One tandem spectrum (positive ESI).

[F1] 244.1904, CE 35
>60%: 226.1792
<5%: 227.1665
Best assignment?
Ion formula C13H26NO3+; adduct and structure open. Confidence 0.97. Retention 62.1 min.

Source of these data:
Instrument: LTQ-FT (Thermo Fisher Scientific)
Sample: blank or medium control
Data set: LC-MS analysis of parsley
